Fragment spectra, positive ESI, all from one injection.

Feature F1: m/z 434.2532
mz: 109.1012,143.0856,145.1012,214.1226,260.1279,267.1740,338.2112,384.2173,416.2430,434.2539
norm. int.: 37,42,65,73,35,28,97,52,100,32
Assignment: Likely formula C24H35NO6 ([M+H]+, ion C24H36NO6+). RT = 196 s.
Peak formulas, by exact mass: 109.1012 C8H13+ | 143.0856 C11H11+ | 145.1012 C11H13+ | 214.1226 C14H16NO+ | 260.1279 C15H18NO3+ | 267.1740 C19H23O+ | 338.2112 C22H28NO2+ (loss of C2H8O4) | 384.2173 C23H30NO4+ (loss of CH6O2) | 416.2430 C24H34NO5+ (loss of H2O) | 434.2539 C24H36NO6+ precursor

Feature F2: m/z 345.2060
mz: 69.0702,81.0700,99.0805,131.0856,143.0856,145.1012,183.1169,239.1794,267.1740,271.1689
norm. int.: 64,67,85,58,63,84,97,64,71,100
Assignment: Ion formula C21H29O4+; adduct and structure open. RT = 200 s.
Peak formulas, by exact mass: 69.0702 C5H9+ | 81.0700 C6H9+ | 99.0805 C6H11O+ | 131.0856 C10H11+ | 143.0856 C11H11+ | 145.1012 C11H13+ | 183.1169 C14H15+ | 239.1794 C18H23+ | 267.1740 C19H23O+ (loss of C2H6O3) | 271.1689 C18H23O2+ (loss of C3H6O2)

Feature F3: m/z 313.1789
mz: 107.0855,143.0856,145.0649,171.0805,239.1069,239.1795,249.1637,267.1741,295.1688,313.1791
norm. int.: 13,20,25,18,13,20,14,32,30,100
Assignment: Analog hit: kamebakaurinin | C=C1C(=O)C23C(O)CC4C(C)(C)CCCC4(CO)C2C(O)CC1C3O | [M+H-2H2O]+ | delta -2.0157 | -H2. That gives C20H25O3+. The formula is firmer than the structure. RT = 200 s.
Peak formulas, by exact mass: 107.0855 C8H11+ | 143.0856 C11H11+ | 145.0649 C10H9O+ | 171.0805 C12H11O+ | 239.1069 C16H15O2+ (loss of C4H10O) | 239.1795 C18H23+ (loss of C2H2O3) | 249.1637 C19H21+ (loss of CH2O2 + H2O) | 267.1741 C19H23O+ (loss of CH2O2) | 295.1688 C20H23O2+ (loss of H2O) | 313.1791 C20H25O3+ precursor

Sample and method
Source given for the study: environmental samples
Acquired on: Q Exactive
Study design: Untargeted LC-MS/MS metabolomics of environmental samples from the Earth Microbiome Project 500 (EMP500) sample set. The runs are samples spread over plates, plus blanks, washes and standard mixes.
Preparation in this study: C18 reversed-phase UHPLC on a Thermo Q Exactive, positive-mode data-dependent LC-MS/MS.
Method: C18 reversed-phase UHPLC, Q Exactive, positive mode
Title: EMP 500 Metabolomics
MassIVE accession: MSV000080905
